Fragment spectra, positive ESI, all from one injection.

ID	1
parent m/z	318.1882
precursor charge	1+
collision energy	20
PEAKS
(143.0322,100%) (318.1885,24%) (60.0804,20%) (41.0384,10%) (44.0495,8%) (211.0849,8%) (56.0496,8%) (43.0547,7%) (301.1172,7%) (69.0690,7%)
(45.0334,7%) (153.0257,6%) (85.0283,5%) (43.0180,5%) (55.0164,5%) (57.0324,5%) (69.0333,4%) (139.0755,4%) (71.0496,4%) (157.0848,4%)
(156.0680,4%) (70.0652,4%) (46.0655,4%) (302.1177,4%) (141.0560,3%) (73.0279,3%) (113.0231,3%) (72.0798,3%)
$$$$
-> The ion is C15H28NO6+. Class: Fatty Acyls. Estimated probability 0.98. RT = 5.3 min.
Peak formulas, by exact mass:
  41.0384: C3H5+
  43.0180: C2H3O+
  43.0547: C3H7+
  44.0495: C2H6N+
  45.0334: C2H5O+
  56.0496: C3H6N+
  57.0324: C3H5O+
  60.0804: C3H10N+
  69.0333: C4H5O+
  69.0690: C5H9+
  70.0652: C4H8N+
  71.0496: C4H7O+
  85.0283: C4H5O2+
  143.0322: C6H7O4+ loss of C9H21NO2
  157.0848: C8H13O3+ loss of C7H15NO3
  318.1885: C15H28NO6+ (precursor)

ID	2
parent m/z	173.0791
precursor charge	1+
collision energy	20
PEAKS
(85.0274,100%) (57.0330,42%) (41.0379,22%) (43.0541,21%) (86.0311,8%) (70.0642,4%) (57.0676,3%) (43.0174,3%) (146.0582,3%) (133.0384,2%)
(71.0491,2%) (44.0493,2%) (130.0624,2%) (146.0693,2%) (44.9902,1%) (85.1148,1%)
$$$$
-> The ion is C8H13O4+. May be an in-source fragment. Estimated probability 1.00. RT = 5.3 min.
Peak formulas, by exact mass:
  41.0379: C3H5+ loss of C5H8O4
  43.0541: C3H7+ loss of C5H6O4
  57.0330: C3H5O+ loss of C5H8O3
  85.0274: C4H5O2+ loss of C4H8O2

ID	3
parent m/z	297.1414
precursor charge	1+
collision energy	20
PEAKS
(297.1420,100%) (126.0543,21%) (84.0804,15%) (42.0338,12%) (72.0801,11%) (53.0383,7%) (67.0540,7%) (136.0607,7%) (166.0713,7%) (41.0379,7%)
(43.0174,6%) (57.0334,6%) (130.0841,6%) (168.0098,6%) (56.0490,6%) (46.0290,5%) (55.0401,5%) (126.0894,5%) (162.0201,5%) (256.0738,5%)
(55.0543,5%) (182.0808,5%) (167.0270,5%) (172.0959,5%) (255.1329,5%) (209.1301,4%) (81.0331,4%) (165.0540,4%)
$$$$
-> The ion is C14H21N2O5+. Another ion of the same compound would help confirm this. Estimated probability 0.92. RT = 5.4 min.
Peak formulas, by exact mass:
  41.0379: C3H5+
  42.0338: C2H4N+
  43.0174: C2H3O+
  46.0290: CH4NO+
  53.0383: C4H5+
  55.0543: C4H7+
  56.0490: C3H6N+
  57.0334: C3H5O+
  67.0540: C5H7+
  72.0801: C4H10N+
  81.0331: C5H5O+
  84.0804: C5H10N+
  126.0543: C6H8NO2+ loss of C8H13NO3
  165.0540: C9H9O3+ loss of C5H12N2O2
  172.0959: C8H14NO3+ loss of C6H7NO2
  182.0808: C9H12NO3+ loss of C5H9NO2
  255.1329: C12H19N2O4+ loss of C2H2O
  297.1420: C14H21N2O5+ (precursor)

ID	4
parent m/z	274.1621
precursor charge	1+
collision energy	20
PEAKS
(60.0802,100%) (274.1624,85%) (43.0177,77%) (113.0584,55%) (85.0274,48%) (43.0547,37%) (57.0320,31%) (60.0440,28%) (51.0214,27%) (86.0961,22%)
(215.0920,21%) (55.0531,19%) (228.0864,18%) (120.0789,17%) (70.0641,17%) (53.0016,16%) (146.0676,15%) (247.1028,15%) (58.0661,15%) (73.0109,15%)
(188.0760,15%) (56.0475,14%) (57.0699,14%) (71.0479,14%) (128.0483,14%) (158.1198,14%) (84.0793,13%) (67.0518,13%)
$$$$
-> Lipid: CAR 6:1;O (C13H23NO5, [M+H]+). RT = 5.4 min.
Peak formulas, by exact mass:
  43.0177: C2H3O+
  43.0547: C3H7+
  53.0016: C3HO+
  55.0531: C4H7+
  57.0699: C4H9+
  60.0440: C2H6NO+
  60.0802: C3H10N+
  70.0641: C4H8N+
  71.0479: C4H7O+
  84.0793: C5H10N+ loss of C8H14O5
  85.0274: C4H5O2+ loss of C9H19NO3
  86.0961: C5H12N+ loss of C8H12O5
  113.0584: C6H9O2+ loss of C7H15NO3
  128.0483: C9H6N+ loss of C4H18O5
  274.1624: C13H24NO5+ (precursor)

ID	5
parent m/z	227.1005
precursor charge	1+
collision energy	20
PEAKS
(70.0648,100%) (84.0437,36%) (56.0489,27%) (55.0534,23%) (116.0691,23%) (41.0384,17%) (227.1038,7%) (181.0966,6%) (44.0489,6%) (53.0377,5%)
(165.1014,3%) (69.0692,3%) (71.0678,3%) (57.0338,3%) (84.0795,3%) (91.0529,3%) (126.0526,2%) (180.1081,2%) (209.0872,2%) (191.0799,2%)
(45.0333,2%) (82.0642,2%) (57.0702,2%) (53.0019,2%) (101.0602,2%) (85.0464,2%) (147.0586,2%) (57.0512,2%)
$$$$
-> C10H15N2O4+; most likely C10H14N2O4 as [M+H]+. No structure assigned. Estimated probability 0.85. RT = 5.4 min.
Peak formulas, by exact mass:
  41.0384: C3H5+ loss of C7H10N2O4
  44.0489: C2H6N+ loss of C8H9NO4
  53.0377: C4H5+ loss of C6H10N2O4
  55.0534: C4H7+ loss of C6H8N2O4
  56.0489: C3H6N+ loss of C7H9NO4
  70.0648: C4H8N+ loss of C6H7NO4
  84.0437: C4H6NO+ loss of C6H9NO3
  116.0691: C5H10NO2+ loss of C5H5NO2
  181.0966: C9H13N2O2+ loss of CH2O2

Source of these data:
Species: Homo sapiens
Acquired on: Bruker TIMS tof MS
This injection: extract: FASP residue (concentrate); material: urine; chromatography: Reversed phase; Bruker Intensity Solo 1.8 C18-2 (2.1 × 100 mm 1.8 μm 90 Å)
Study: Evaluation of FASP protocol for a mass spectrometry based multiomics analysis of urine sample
